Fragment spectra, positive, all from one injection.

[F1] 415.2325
69.034;9% C4H5O+
70.004;6%
85.029;29% C4H5O2+
97.029;10% C5H5O2+
99.045;7% C5H7O2+
111.081;8% C7H11O+
121.101;9% C9H13+
127.039;16% C6H7O3+
145.049;14% C6H9O4+
159.116;6% C12H15+
177.127;27% C12H17O+
205.158;14% C14H21O+
209.854;6%
217.158;32% C15H21O+
235.169;100% C15H23O2+
235.190;10% C12H27O4+
253.180;52% C15H25O3+
322.786;5%
337.099;13%
337.137;12%
ID: Likely formula C21H34O8 ([M+H]+, ion C21H35O8+). Class: Prenol lipids. Retention time: 4.4 min.

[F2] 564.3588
87.044;9% C4H7O2+
89.060;100% C4H9O2+ (*CCOCCO)
107.070;3%
131.070;2% C6H11O3+
133.086;69% C6H13O3+ (*CCOCCOCCO)
175.097;3% C8H15O4+
177.112;25% C8H17O4+ (*CCOCCOCCOCCO)
221.138;5% C10H21O5+ (*CCOCCOCCOCCOCCO)
235.066;1%
283.176;2%
547.331;7% C24H51O13+ loss of NH3
564.356;2% C24H54NO13+ precursor
ID: dodecaethylene glycol, C24H50O13, [M+NH4]+, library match (level 2). SMILES OCCOCCOCCOCCOCCOCCOCCOCCOCCOCCOCCOCCO. Class: Organooxygen compounds. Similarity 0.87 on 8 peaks. Retention time: 4.2 min.

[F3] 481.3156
69.070;12% C5H9+
81.070;10% C6H9+
97.065;8% C6H9O+
99.081;16% C6H11O+
107.086;8% C8H11+
123.080;6% C8H11O+
125.096;15% C8H13O+
127.112;7% C8H15O+
143.106;6% C8H15O2+
165.127;68% C11H17O+
173.096;6% C12H13O+
191.106;6%
249.146;5%
265.158;7%
283.169;10%
295.205;6%
301.179;13%
303.195;11% C19H27O3+
313.215;7%
319.190;9% C19H27O4+
331.226;6% C21H31O3+
353.210;6%
371.221;74%
391.262;6% C27H35O2+ loss of H10O5
409.273;16% C27H37O3+ loss of H8O4
427.284;43% C27H39O4+ loss of 3 H2O
445.294;100% C27H41O5+ loss of 2 H2O
463.305;10% C27H43O6+ loss of H2O
ID: [M+H]+, C27H44O7, CC(C)(O)CCC(O)C(C)(O)C1CCC2(O)C3=CC(=O)C4CC(O)C(O)CC4(C)C3CCC12C, Ecdysterone [level 2] The spectrum does not separate it from CC(C)(O)CCC(O)C(C)(O)C1CCC2(O)C3=C(CCC12C)C1(C)CC(O)C(O)CC1C(=O)C3. (Steroids and steroid derivatives). Retention time: 4.4 min.

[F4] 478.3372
51.053;1%
60.930;1%
85.029;3% C4H5O2+
114.092;3% C6H12NO+
127.039;2%
145.049;1%
169.817;1%
255.727;1%
262.252;1%
280.262;4%
294.176;1%
298.273;17% C18H36NO2+
314.124;1%
316.284;51% C18H38NO3+
460.328;2% C24H46NO7+ loss of H2O
478.336;100% C24H48NO8+ precursor
ID: Likely formula C24H47NO8 ([M+H]+, ion C24H48NO8+). Retention time: 4.3 min.

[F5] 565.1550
106.015;2%
133.049;3%
140.182;2%
313.070;20% C17H13O6+
343.081;6% C18H15O7+
347.959;3%
367.081;30% C20H15O7+
385.090;30%
403.048;5%
403.102;100% C20H19O9+
521.348;3%
ID: Likely formula C26H28O14 ([M+H]+, ion C26H29O14+). Class: Flavonoids. Retention time: 4.3 min.

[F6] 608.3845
53.996;3%
87.044;13% C4H7O2+
89.060;100% C4H9O2+
101.912;3%
107.070;3%
126.931;3%
133.086;67% C6H13O3+
137.930;3%
175.097;4%
177.112;29% C8H17O4+
221.137;3%
380.247;3%
591.346;4%
ID: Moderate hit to HO-PEG13-OH, C(CO)OCCOCCOCCOCCOCCOCCOCCOCCOCCOCCOCCOCCO; C26H54O14 as [M+NH4]+. The formula is firmer than the structure. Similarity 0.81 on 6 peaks. Retention time: 4.3 min.

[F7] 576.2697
72.081;46% C4H10N+
109.995;6%
121.065;18% C8H9O+
201.054;64% C12H9O3+
217.158;15% C15H21O+
232.039;7%
297.113;11%
323.092;30% C19H15O5+
337.111;15%
355.828;8%
364.119;19%
422.159;34% C24H24NO6+
439.186;99% C24H27N2O6+
460.177;27% C30H24N2O3+•
488.170;100% C28H26NO7+ loss of C4H12N2
ID: Likely formula C32H37N3O7 ([M+H]+, ion C32H38N3O7+). Retention time: 4.2 min.

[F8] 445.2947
69.070;10% C5H9+
81.070;10% C6H9+
97.065;9% C6H9O+
99.081;20% C6H11O+
109.101;4% C8H13+
123.080;6% C8H11O+
125.096;6% C8H13O+
127.112;5% C8H15O+
165.127;24% C11H17O+
191.107;5% C12H15O2+
249.147;8% C15H21O3+
255.175;4%
265.159;3%
283.169;6% C19H23O2+
301.179;30% C19H25O3+
311.199;3%
313.215;6% C21H29O2+
319.190;3%
329.209;9%
331.226;10% C21H31O3+
335.200;3%
347.222;5% C21H31O4+ loss of C6H10O
353.210;7%
371.221;100% C23H31O4+ loss of C4H10O
391.262;5% C27H35O2+ loss of 3 H2O
409.273;17% C27H37O3+ loss of 2 H2O
427.284;52% C27H39O4+ loss of H2O
445.294;91% C27H41O5+ precursor
ID: The ion is C27H41O5+. Class: Steroids and steroid derivatives. Retention time: 4.4 min.

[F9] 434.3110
70.066;3% C4H8N+
73.029;1%
85.029;5% C4H5O2+
97.029;1%
105.070;3% C8H9+
115.039;1%
127.039;2% C6H7O3+
133.049;1%
145.049;1%
219.176;1%
236.237;4% C16H30N+
237.219;1%
238.786;1%
254.247;21% C16H32NO+
272.258;49% C16H34NO2+
314.267;2%
351.703;1%
398.290;1%
416.300;7% C22H42NO6+ loss of H2O
434.310;100% C22H44NO7+ precursor
ID: Likely formula C22H43NO7 ([M+H]+, ion C22H44NO7+). Retention time: 4.2 min.

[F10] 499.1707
127.025;3%
192.065;4%
436.139;20% C24H22NO7+ loss of CH5NO2
453.175;6%
464.133;100% C25H22NO8+ loss of H2O + NH3
481.160;55% C25H25N2O8+ loss of H2O
482.143;34%
499.174;8% C25H27N2O9+ precursor
ID: The ion is C25H27N2O9+. Retention time: 4.4 min.
Possible structures for C25H26N2O9 [M+H]+ (probability): CC(=O)c1cc(C(C)=O)c2c(c1O)C(O)=C1C(=O)C3(O)C(O)=C(C(N)=O)C(=O)C(N(C)C)C3CC1C2, p=0.07 | NC(=O)C1=C(O)C2(O)C(=O)C3=C(O)c4c(O)ccc(C(=O)CN5CCOCC5)c4CC3CC2CC1=O, p=0.04 | COC(=O)C#Cc1cc(N(C)C)c2c(c1O)C(O)=C1C(=O)C3(O)C(=O)C(C(N)=O)C(O)CC3CC1C2, p=0.03 | something else, p=0.86

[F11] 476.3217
83.050;1%
85.029;1% C4H5O2+
87.044;1%
114.091;27% C6H12NO+
150.857;1%
278.247;4% C18H32NO+
296.258;16% C18H34NO2+
298.273;1%
314.268;33% C18H36NO3+
374.921;1%
435.199;1%
458.309;3%
476.320;100% C24H46NO8+ precursor
ID: Formula only (level 4): C24H45NO8, [M+H]+. Retention time: 4.2 min.

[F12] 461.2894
69.071;9% C5H9+
109.101;5% C8H13+
149.132;21% C11H17+
257.116;4% C16H17O3+
263.142;10%
275.127;5% C16H19O4+
279.138;4%
281.154;18%
291.160;7% C17H23O4+
293.137;12% C16H21O5+
293.189;4%
299.164;10% C19H23O3+
311.200;8% C21H27O2+
321.184;5%
329.210;6% C21H29O3+
333.184;13%
339.195;4%
347.223;5%
351.194;12%
369.206;16%
379.261;7%
389.246;23%
399.159;5%
407.258;40% C27H35O3+ loss of 3 H2O
415.283;11% C26H39O4+ loss of CH2O2
425.268;48% C27H37O4+ loss of 2 H2O
443.278;44% C27H39O5+ loss of H2O
461.288;100% C27H41O6+ precursor
ID: The ion is C27H41O6+. Class: Steroids and steroid derivatives. Retention time: 4.3 min.

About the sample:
Species: Zamioculcas zamiifolia
Acquired on: Orbitrap Fusion
Material: stem
Setting: botanical garden, adult live plants
Project: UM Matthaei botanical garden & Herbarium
